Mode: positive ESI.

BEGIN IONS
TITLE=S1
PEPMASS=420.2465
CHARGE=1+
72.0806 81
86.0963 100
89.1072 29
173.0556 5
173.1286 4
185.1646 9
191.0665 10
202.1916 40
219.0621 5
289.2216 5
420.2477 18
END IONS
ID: C17H34N5O7+; most likely C17H33N5O7 as [M+H]+. No structure assigned. Likely class: Carboxylic acids and derivatives. Confidence 0.98. Retention 2.0 min.
Peak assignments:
72.0806 = C4H10N+
86.0963 = C5H12N+
89.1072 = C4H13N2+
173.0556 = C6H9N2O4+
173.1286 = C8H17N2O2+
185.1646 = C10H21N2O+
191.0665 = C6H11N2O5+
202.1916 = C10H24N3O+
420.2477 = C17H34N5O7+ precursor

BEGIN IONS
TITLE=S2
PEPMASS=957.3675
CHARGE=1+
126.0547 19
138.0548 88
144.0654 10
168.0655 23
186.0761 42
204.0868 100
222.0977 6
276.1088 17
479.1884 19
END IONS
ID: Ion formula C38H61N4O24+; adduct and structure open. Likely class: Organooxygen compounds. Confidence 0.90. Retention 2.1 min.
Structure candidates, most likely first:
CC(=O)NC1C(OC2C(CO)OC(OC3C(CO)OC(OC4C5COC(O5)C(NC(C)=O)C4OC(C)C(=O)O)C(NC(C)=O)C3O)C(NC(C)=O)C2OC(C)C(=O)O)OC(CO)C(O)C1O as [M+H]+: 27%
opyranose, CC(=O)NC1C(OC2C(CO)OC(OC3C(CO)OC(OC4C(CO)OC(O)C(NC(C)=O)C4OC(C)C(=O)O)C(NC(C)=O)C3O)C(NC(C)=O)C2OC(C)C(=O)O)OC(CO)C(O)C1O as [M+H-H2O]+: 11%
CC(=O)NC1C(O)OC(CO)C(OC2OC(CO)C(OC3OC(CO)C(OC4OC(CO)C(O)C(OC(C)C(=O)O)C4NC(C)=O)C(O)C3NC(C)=O)C(OC(C)C(=O)O)C2NC(C)=O)C1O as [M+H-H2O]+: 8%
not listed: 54%
Peak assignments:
126.0547 = C6H8NO2+
138.0548 = C7H8NO2+
144.0654 = C6H10NO3+
168.0655 = C8H10NO3+
186.0761 = C8H12NO4+
204.0868 = C8H14NO5+
222.0977 = C8H16NO6+
276.1088 = C11H18NO7+

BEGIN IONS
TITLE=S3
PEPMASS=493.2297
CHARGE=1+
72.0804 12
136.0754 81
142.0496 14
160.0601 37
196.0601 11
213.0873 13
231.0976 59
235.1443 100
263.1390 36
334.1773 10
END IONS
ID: Ion formula C23H33N4O8+; adduct and structure open. Likely class: Carboxylic acids and derivatives. Confidence 0.94. Retention 2.1 min.
Peak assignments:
72.0804 = C4H10N+
136.0754 = C8H10NO+
142.0496 = C6H8NO3+
160.0601 = C6H10NO4+
196.0601 = C9H10NO4+
213.0873 = C9H13N2O4+
231.0976 = C9H15N2O5+
235.1443 = C13H19N2O2+
263.1390 = C14H19N2O3+

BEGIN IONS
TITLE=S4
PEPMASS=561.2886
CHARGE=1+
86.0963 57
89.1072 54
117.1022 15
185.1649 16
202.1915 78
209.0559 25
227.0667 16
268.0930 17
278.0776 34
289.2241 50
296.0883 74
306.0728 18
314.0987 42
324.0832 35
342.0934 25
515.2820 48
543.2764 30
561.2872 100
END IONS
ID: C23H41N6O10+; most likely C23H40N6O10 as [M+H]+. No structure assigned. Confidence 0.95. Retention 2.2 min.
Peak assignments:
86.0963 = C5H12N+
89.1072 = C4H13N2+
117.1022 = C5H13N2O+
185.1649 = C10H21N2O+
202.1915 = C10H24N3O+
268.0930 = C11H14N3O5+
278.0776 = C12H12N3O5+
289.2241 = C13H29N4O3+
296.0883 = C12H14N3O6+
314.0987 = C12H16N3O7+
324.0832 = C15H16O8+•
342.0934 = C13H16N3O8+
515.2820 = C22H39N6O8+ (CH2O2 lost)
543.2764 = C23H39N6O9+ (H2O lost)
561.2872 = C23H41N6O10+ precursor

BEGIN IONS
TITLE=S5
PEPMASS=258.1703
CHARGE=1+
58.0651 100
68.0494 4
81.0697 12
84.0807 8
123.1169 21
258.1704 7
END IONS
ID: Ion formula C13H24NO4+; adduct and structure open. Confidence 1.00. Retention 2.2 min.
Peak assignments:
58.0651 = C3H8N+
68.0494 = C4H6N+ (C9H18O4 lost)
81.0697 = C6H9+ (C7H15NO4 lost)
84.0807 = C5H10N+ (C8H14O4 lost)
123.1169 = C9H15+ (C4H9NO4 lost)
258.1704 = C13H24NO4+ precursor

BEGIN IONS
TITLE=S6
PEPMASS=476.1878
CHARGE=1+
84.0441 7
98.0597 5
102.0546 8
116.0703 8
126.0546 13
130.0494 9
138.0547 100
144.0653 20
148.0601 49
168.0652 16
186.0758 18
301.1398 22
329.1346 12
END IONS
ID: Level 2: (anNAM)-Ae | C19H29N3O11 | [M+H]+ | CC(=O)NC1C2OCC(O2)C(O)C1OC(C)C(=O)NC(C)C(=O)NC(CCC(=O)O)C(=O)O Stereochemistry is not determined. Belongs to Organic acids and derivatives / Carboxylic acids and derivatives. Retention 2.3 min.
Peak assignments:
98.0597 = C5H8NO+
102.0546 = C4H8NO2+
116.0703 = C5H10NO2+
126.0546 = C6H8NO2+
130.0494 = C5H8NO3+
138.0547 = C7H8NO2+
144.0653 = C6H10NO3+
148.0601 = C5H10NO4+ from *NC(CCC(=O)O)C(=O)O
168.0652 = C8H10NO3+
186.0758 = C8H12NO4+ from *C1C(O)C2COC(O2)C1NC(C)=O
301.1398 = C13H21N2O6+ from *C(C)NC(=O)C(C)OC1C(O)C2COC(O2)C1NC(C)=O
329.1346 = C14H21N2O7+ from *C(=O)C(C)NC(=O)C(C)OC1C(O)C2COC(O2)C1NC(C)=O

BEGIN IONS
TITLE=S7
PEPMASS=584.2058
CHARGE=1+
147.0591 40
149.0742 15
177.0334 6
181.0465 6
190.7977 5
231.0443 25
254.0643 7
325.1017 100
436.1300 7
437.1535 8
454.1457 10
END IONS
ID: C21H38N5O10S2+; most likely C21H37N5O10S2 as [M+H]+. No structure assigned. Likely class: Carboxylic acids and derivatives. Confidence 0.91. Retention 2.3 min.
Structure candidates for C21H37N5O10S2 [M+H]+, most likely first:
CC(C)(CO)C(O)C(=O)NCCC(=O)NCCSSCC(NC(=O)CCC(N)C(=O)O)C(=O)NCC(=O)O (in silico): 20%
not listed: 80%
Peak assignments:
147.0591 = C5H11N2OS+
149.0742 = C5H13N2OS+
181.0465 = C5H13N2OS2+
454.1457 = C20H28N3O5S2+ (CH10N2O5 lost)

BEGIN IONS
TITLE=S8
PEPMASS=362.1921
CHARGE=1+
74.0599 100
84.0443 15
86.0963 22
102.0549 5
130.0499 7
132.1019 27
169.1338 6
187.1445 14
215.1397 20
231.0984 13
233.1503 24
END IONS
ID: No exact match. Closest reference: gamma-Glu-Thr-Gly, CC(O)C(NC(=O)CCC(N)C(=O)O)C(=O)NCC(=O)O ([M+H]+ 306.1296), shifted by +56.0626 (+C4H8). 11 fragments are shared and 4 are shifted. So [M+H]+ of C15H27N3O7. The scaffold is a hypothesis. Retention 2.5 min.
Peak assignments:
74.0599 = C3H8NO+
84.0443 = C4H6NO+
102.0549 = C4H8NO2+
130.0499 = C5H8NO3+
132.1019 = C6H14NO2+
169.1338 = C9H17N2O+ (C6H11NO6 lost)
215.1397 = C10H19N2O3+ (C5H9NO4 lost)
231.0984 = C9H15N2O5+ (C6H13NO2 lost)
233.1503 = C10H21N2O4+ (C5H7NO3 lost)

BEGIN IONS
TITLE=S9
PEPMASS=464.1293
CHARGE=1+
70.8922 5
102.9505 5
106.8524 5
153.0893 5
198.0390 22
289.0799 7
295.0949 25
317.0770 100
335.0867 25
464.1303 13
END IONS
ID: folic acid, C19H19N7O6, [M+Na]+, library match (level 2). SMILES N=c1nc(O)c2nc(CNc3ccc(C(=O)NC(CCC(=O)O)C(=O)O)cc3)cnc2[nH]1 Regioisomers cannot be ruled out by MS2. Class: Carboxylic acids and derivatives. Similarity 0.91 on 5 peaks. Retention 2.5 min.
Peak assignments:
335.0867 = C14H12N6NaO3+ (C5H7NO3 lost)
464.1303 = C19H19N7NaO6+ precursor

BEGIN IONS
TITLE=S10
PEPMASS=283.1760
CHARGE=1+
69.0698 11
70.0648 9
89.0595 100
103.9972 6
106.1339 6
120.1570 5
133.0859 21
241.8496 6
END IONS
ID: [M+H]+ of C12H26O7: Hexaethylene glycol, OCCOCCOCCOCCOCCOCCO. Likely class: Organooxygen compounds. Confidence 0.91. Retention 2.7 min.
Structure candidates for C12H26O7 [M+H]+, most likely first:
Hexaethylene glycol, OCCOCCOCCOCCOCCOCCO: 91%
not listed: 9%
Peak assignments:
69.0698 = C5H9+
89.0595 = C4H9O2+ from *CCOCCO

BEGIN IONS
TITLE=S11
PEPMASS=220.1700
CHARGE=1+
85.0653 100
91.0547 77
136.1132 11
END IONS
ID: Ion formula C14H22NO+; adduct and structure open. Likely class: Benzene and substituted derivatives. Confidence 0.99. Retention 2.8 min.
Peak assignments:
85.0653 = C5H9O+ (C9H13N lost)
91.0547 = C7H7+ (C7H15NO lost)

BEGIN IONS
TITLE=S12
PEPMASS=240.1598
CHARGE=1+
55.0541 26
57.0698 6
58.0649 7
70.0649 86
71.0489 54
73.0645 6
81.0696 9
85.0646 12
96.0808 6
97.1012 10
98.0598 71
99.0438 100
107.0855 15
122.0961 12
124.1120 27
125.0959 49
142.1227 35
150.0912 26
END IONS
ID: Ion formula C13H22NO3+; adduct and structure open. Confidence 0.99. Retention 3.0 min.
Peak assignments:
55.0541 = C4H7+ (C9H15NO3 lost)
57.0698 = C4H9+ (C9H13NO3 lost)
58.0649 = C3H8N+ (C10H14O3 lost)
70.0649 = C4H8N+ (C9H14O3 lost)
71.0489 = C4H7O+ (C9H15NO2 lost)
73.0645 = C4H9O+ (C9H13NO2 lost)
81.0696 = C6H9+ (C7H13NO3 lost)
85.0646 = C5H9O+ (C8H13NO2 lost)
96.0808 = C6H10N+ (C7H12O3 lost)
97.1012 = C7H13+ (C6H9NO3 lost)
98.0598 = C5H8NO+ (C8H14O2 lost)
99.0438 = C5H7O2+ (C8H15NO lost)
107.0855 = C8H11+ (C5H11NO3 lost)
122.0961 = C8H12N+ (C5H10O3 lost)
124.1120 = C8H14N+ (C5H8O3 lost)
125.0959 = C8H13O+ (C5H9NO2 lost)
142.1227 = C8H16NO+ (C5H6O2 lost)
150.0912 = C9H12NO+ (C4H10O2 lost)

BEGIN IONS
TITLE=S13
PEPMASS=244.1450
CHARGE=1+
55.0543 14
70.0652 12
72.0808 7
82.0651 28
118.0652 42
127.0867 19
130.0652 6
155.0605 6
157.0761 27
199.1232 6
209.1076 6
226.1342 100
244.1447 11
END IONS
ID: C14H18N3O+; most likely C14H17N3O as [M+H]+. No structure assigned. Likely class: Indoles and derivatives. Confidence 0.91. Retention 3.3 min.
Structure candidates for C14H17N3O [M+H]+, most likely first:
OC(C1=NCCCCN1)c1c[nH]c2ccccc12 (in silico): 13%
not listed: 87%
Peak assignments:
55.0543 = C4H7+ (C10H11N3O lost)
70.0652 = C4H8N+ (C10H10N2O lost)
72.0808 = C4H10N+ (C10H8N2O lost)
82.0651 = C5H8N+ (C9H10N2O lost)
118.0652 = C8H8N+ (C6H10N2O lost)
127.0867 = C6H11N2O+ (C8H7N lost)
130.0652 = C9H8N+ (C5H10N2O lost)
155.0605 = C10H7N2+ (C4H11NO lost)
157.0761 = C10H9N2+ (C4H9NO lost)
199.1232 = C13H15N2+ (CH3NO lost)
209.1076 = C14H13N2+ (H2O + NH3 lost)
226.1342 = C14H16N3+ (H2O lost)
244.1447 = C14H18N3O+ precursor

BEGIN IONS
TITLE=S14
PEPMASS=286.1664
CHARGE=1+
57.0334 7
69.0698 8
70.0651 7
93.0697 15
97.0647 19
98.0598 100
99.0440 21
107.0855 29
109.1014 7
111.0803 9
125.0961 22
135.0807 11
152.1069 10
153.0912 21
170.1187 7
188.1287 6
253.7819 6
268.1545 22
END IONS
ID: Ion formula C14H24NO5+; adduct and structure open. Confidence 0.98. Retention 3.7 min.
Peak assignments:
57.0334 = C3H5O+
69.0698 = C5H9+
70.0651 = C4H8N+
93.0697 = C7H9+ (C7H15NO5 lost)
97.0647 = C6H9O+ (C8H15NO4 lost)
98.0598 = C5H8NO+ (C9H16O4 lost)
99.0440 = C5H7O2+ (C9H17NO3 lost)
107.0855 = C8H11+ (C6H13NO5 lost)
109.1014 = C8H13+ (C6H11NO5 lost)
111.0803 = C7H11O+ (C7H13NO4 lost)
125.0961 = C8H13O+ (C6H11NO4 lost)
135.0807 = C9H11O+ (C5H13NO4 lost)
152.1069 = C9H14NO+ (C5H10O4 lost)
153.0912 = C9H13O2+ (C5H11NO3 lost)
188.1287 = C9H18NO3+ (C5H6O2 lost)
268.1545 = C14H22NO4+ (H2O lost)

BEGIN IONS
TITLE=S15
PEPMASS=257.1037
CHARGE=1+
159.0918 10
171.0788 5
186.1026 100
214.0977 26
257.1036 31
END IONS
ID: C13H13N4O2+; most likely C13H12N4O2 as [M+H]+. No structure assigned. Likely class: Pteridines and derivatives. Confidence 0.99. Retention 4.1 min.
Structure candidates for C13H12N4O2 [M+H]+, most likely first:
Lumiflavin, Cc1cc2nc3c(O)nc(=O)nc-3n(C)c2cc1C: 60%
not listed: 40%
Peak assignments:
159.0918 = C10H11N2+ (C3H2N2O2 lost)
186.1026 = C11H12N3+ (C2HNO2 lost)
214.0977 = C12H12N3O+ (HNCO lost)
257.1036 = C13H13N4O2+ precursor

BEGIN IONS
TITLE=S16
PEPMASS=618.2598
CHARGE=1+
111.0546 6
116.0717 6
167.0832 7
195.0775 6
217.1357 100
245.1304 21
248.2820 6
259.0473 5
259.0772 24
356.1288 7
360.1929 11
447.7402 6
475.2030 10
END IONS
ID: C29H40N5O8S+; most likely C29H39N5O8S as [M+H]+. No structure assigned. Likely class: Polypeptides. Confidence 0.96. Retention 4.3 min.
Structure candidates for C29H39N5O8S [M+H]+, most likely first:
CS(=O)CCC(NC(=O)C1CCC(=O)N1)C(=O)N1CCCC1C(=O)NC(Cc1ccccc1)C(=O)N1CCCC1C(=O)O (in silico): 14%
not listed: 86%
Peak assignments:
111.0546 = C5H7N2O+
259.0772 = C13H13N3OS+•

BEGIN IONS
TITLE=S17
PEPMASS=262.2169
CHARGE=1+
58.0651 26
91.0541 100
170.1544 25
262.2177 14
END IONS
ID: Ion formula C17H28NO+; adduct and structure open. Likely class: Benzene and substituted derivatives. Confidence 0.97. Retention 4.5 min.
Peak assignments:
58.0651 = C3H8N+
91.0541 = C7H7+ (C10H21NO lost)
170.1544 = C10H20NO+ (C7H8 lost)
262.2177 = C17H28NO+ precursor

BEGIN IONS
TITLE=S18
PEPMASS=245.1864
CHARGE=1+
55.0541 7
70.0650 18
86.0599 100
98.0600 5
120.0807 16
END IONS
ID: C12H25N2O3+; most likely C12H24N2O3 as [M+H]+. No structure assigned. Likely class: Carboxylic acids and derivatives. Confidence 0.91. Retention 4.6 min.
Peak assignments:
55.0541 = C4H7+ (C8H18N2O3 lost)
70.0650 = C4H8N+ (C8H17NO3 lost)
86.0599 = C4H8NO+ (C8H17NO2 lost)
98.0600 = C5H8NO+ (C7H17NO2 lost)
120.0807 = C8H10N+ (C4H15NO3 lost)

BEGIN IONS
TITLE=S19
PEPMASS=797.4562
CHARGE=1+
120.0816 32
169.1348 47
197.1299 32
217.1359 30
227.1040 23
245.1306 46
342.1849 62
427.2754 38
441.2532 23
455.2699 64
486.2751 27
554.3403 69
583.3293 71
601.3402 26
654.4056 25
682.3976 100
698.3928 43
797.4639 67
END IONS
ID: Not annotated. Retention 5.0 min.

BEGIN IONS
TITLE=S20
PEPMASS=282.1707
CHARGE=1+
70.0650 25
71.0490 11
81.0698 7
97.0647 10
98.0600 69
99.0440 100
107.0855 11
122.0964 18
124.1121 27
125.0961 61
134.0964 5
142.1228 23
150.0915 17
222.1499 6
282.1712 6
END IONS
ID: Ion formula C15H24NO4+; adduct and structure open. Confidence 0.98. Retention 5.0 min.
Peak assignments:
70.0650 = C4H8N+
71.0490 = C4H7O+
81.0698 = C6H9+
97.0647 = C6H9O+ (C9H15NO3 lost)
98.0600 = C5H8NO+ (C10H16O3 lost)
99.0440 = C5H7O2+ (C10H17NO2 lost)
107.0855 = C8H11+ (C7H13NO4 lost)
122.0964 = C8H12N+ (C7H12O4 lost)
124.1121 = C8H14N+ (C7H10O4 lost)
125.0961 = C8H13O+ (C7H11NO3 lost)
134.0964 = C9H12N+ (C6H12O4 lost)
142.1228 = C8H16NO+ (C7H8O3 lost)
150.0915 = C9H12NO+ (C6H12O3 lost)
282.1712 = C15H24NO4+ precursor

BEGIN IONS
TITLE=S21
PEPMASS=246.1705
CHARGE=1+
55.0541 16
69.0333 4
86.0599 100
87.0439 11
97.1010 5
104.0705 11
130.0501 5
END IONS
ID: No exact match. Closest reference: 3-hydroxynonanoyl GABA, CCCCCCC(O)CC(=O)NCCCC(=O)O ([M+H]+ 260.1856), shifted by -14.0157 (-CH2). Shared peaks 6, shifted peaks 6. Ion C12H24NO4+, neutral C12H23NO4. Most simply one CH2 fewer (demethylated form or lower homolog), position undetermined. Retention 5.2 min.
Peak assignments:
55.0541 = C4H7+ (C8H17NO4 lost)
69.0333 = C4H5O+ (C8H19NO3 lost)
86.0599 = C4H8NO+ (C8H16O3 lost)
87.0439 = C4H7O2+ (C8H17NO2 lost)
97.1010 = C7H13+ (C5H11NO4 lost)
104.0705 = C4H10NO2+ (C8H14O2 lost)
130.0501 = C5H8NO3+ (C7H16O lost)

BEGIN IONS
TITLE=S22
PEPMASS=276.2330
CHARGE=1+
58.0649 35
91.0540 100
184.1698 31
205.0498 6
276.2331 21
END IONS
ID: Ion formula C18H30NO+; adduct and structure open. Likely class: Benzene and substituted derivatives. Confidence 0.99. Retention 5.2 min.
Peak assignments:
58.0649 = C3H8N+
91.0540 = C7H7+ (C11H23NO lost)
184.1698 = C11H22NO+ (C7H8 lost)
276.2331 = C18H30NO+ precursor

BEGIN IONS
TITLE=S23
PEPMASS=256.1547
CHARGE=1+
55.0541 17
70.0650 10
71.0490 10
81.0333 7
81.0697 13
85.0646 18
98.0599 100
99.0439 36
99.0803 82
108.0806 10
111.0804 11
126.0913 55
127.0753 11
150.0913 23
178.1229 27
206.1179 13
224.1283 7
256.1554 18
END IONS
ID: Ion formula C13H22NO4+; adduct and structure open. Confidence 0.95. Retention 5.4 min.
Peak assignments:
55.0541 = C4H7+
70.0650 = C4H8N+ (C9H14O4 lost)
71.0490 = C4H7O+ (C9H15NO3 lost)
81.0333 = C5H5O+ (C8H17NO3 lost)
81.0697 = C6H9+ (C7H13NO4 lost)
85.0646 = C5H9O+ (C8H13NO3 lost)
98.0599 = C5H8NO+ (C8H14O3 lost)
99.0439 = C5H7O2+ (C8H15NO2 lost)
99.0803 = C6H11O+ (C7H11NO3 lost)
108.0806 = C7H10N+ (C6H12O4 lost)
111.0804 = C7H11O+ (C6H11NO3 lost)
126.0913 = C7H12NO+ (C6H10O3 lost)
127.0753 = C7H11O2+ (C6H11NO2 lost)
150.0913 = C9H12NO+ (C4H10O3 lost)
178.1229 = C11H16NO+ (C2H6O3 lost)
206.1179 = C12H16NO2+ (CH6O2 lost)
224.1283 = C12H18NO3+ (CH4O lost)
256.1554 = C13H22NO4+ precursor

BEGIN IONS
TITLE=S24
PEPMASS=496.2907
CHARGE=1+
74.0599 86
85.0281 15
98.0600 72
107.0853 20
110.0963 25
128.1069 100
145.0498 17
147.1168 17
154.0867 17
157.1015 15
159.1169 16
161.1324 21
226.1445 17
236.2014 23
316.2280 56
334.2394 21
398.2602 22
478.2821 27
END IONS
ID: Ion formula C26H42NO8+; adduct and structure open. Confidence 0.99. Retention 5.4 min.
Peak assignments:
74.0599 = C3H8NO+
85.0281 = C4H5O2+
98.0600 = C5H8NO+
107.0853 = C8H11+
110.0963 = C7H12N+
128.1069 = C7H14NO+
145.0498 = C6H9O4+
147.1168 = C11H15+
154.0867 = C8H12NO2+
157.1015 = C12H13+
159.1169 = C12H15+
161.1324 = C12H17+
226.1445 = C12H20NO3+
236.2014 = C15H26NO+
316.2280 = C20H30NO2+ (C6H12O6 lost)

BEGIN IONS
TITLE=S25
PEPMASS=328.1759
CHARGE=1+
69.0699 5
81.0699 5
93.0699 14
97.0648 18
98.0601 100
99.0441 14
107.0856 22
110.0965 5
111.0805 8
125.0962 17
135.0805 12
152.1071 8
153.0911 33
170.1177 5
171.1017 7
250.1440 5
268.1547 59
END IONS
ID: Ion formula C16H26NO6+; adduct and structure open. Confidence 0.97. Retention 5.7 min.
Peak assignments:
69.0699 = C5H9+
81.0699 = C6H9+
93.0699 = C7H9+
97.0648 = C6H9O+
98.0601 = C5H8NO+
99.0441 = C5H7O2+
107.0856 = C8H11+
110.0965 = C7H12N+
111.0805 = C7H11O+
125.0962 = C8H13O+
135.0805 = C9H11O+ (C7H15NO5 lost)
152.1071 = C9H14NO+ (C7H12O5 lost)
153.0911 = C9H13O2+ (C7H13NO4 lost)
170.1177 = C9H16NO2+ (C7H10O4 lost)
171.1017 = C9H15O3+ (C7H11NO3 lost)
250.1440 = C14H20NO3+ (C2H6O3 lost)
268.1547 = C14H22NO4+ (C2H4O2 lost)

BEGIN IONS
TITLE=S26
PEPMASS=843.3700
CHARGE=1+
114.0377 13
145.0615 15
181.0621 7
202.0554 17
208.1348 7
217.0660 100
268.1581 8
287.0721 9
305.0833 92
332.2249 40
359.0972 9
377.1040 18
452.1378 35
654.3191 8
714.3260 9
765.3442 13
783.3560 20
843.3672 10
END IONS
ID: No confident match or formula. Retention 5.7 min.

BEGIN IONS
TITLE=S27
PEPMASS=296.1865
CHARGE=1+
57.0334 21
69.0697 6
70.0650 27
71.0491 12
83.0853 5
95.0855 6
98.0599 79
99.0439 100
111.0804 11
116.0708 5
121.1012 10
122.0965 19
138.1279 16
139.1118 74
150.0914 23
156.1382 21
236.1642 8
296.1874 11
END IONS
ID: Ion formula probably C16H26NO4+. Confidence 0.84. Retention 5.9 min.
Peak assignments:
57.0334 = C3H5O+
69.0697 = C5H9+
70.0650 = C4H8N+
71.0491 = C4H7O+
83.0853 = C6H11+
95.0855 = C7H11+
98.0599 = C5H8NO+ (C11H18O3 lost)
99.0439 = C5H7O2+ (C11H19NO2 lost)
111.0804 = C7H11O+ (C9H15NO3 lost)
116.0708 = C5H10NO2+ (C11H16O2 lost)
121.1012 = C9H13+ (C7H13NO4 lost)
122.0965 = C8H12N+ (C8H14O4 lost)
138.1279 = C9H16N+ (C7H10O4 lost)
139.1118 = C9H15O+ (C7H11NO3 lost)
150.0914 = C9H12NO+ (C7H14O3 lost)
156.1382 = C9H18NO+ (C7H8O3 lost)
236.1642 = C14H22NO2+ (C2H4O2 lost)
296.1874 = C16H26NO4+ precursor

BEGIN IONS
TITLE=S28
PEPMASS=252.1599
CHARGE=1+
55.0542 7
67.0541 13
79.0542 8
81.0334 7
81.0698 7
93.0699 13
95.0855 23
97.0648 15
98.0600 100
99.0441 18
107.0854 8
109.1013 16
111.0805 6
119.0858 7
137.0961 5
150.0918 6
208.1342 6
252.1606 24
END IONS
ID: Ion formula C14H22NO3+; adduct and structure open. Confidence 0.99. Retention 5.9 min.
Peak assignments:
55.0542 = C4H7+ (C10H15NO3 lost)
67.0541 = C5H7+ (C9H15NO3 lost)
79.0542 = C6H7+ (C8H15NO3 lost)
81.0334 = C5H5O+ (C9H17NO2 lost)
81.0698 = C6H9+ (C8H13NO3 lost)
93.0699 = C7H9+ (C7H13NO3 lost)
95.0855 = C7H11+ (C7H11NO3 lost)
97.0648 = C6H9O+ (C8H13NO2 lost)
98.0600 = C5H8NO+ (C9H14O2 lost)
99.0441 = C5H7O2+ (C9H15NO lost)
107.0854 = C8H11+ (C6H11NO3 lost)
109.1013 = C8H13+ (C6H9NO3 lost)
111.0805 = C7H11O+ (C7H11NO2 lost)
119.0858 = C9H11+ (C5H11NO3 lost)
137.0961 = C9H13O+ (C5H9NO2 lost)
150.0918 = C9H12NO+ (C5H10O2 lost)
252.1606 = C14H22NO3+ precursor

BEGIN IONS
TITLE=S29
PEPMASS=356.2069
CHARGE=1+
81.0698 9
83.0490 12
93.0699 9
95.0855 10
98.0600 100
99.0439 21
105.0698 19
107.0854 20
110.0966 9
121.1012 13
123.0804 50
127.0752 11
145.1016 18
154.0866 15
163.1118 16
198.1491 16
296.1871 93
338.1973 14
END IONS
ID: Ion formula C18H30NO6+; adduct and structure open. Confidence 0.93. Retention 6.0 min.
Peak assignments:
81.0698 = C6H9+
83.0490 = C5H7O+
93.0699 = C7H9+
95.0855 = C7H11+
98.0600 = C5H8NO+
99.0439 = C5H7O2+
105.0698 = C8H9+
107.0854 = C8H11+
110.0966 = C7H12N+
121.1012 = C9H13+
123.0804 = C8H11O+
127.0752 = C7H11O2+
145.1016 = C11H13+
154.0866 = C8H12NO2+
163.1118 = C11H15O+ (C7H15NO5 lost)
198.1491 = C11H20NO2+ (C7H10O4 lost)
338.1973 = C18H28NO5+ (H2O lost)

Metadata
Organism: Burkholderia
Mass spectrometer: Orbitrap ID-X
Preparation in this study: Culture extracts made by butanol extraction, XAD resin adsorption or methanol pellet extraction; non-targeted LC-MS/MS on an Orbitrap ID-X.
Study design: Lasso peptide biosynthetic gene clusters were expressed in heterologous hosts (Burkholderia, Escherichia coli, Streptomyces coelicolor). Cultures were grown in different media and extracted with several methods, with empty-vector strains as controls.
This injection: method: Orbitrap ID-X LC-MS/MS; extract: methanol pellet extraction
Dataset: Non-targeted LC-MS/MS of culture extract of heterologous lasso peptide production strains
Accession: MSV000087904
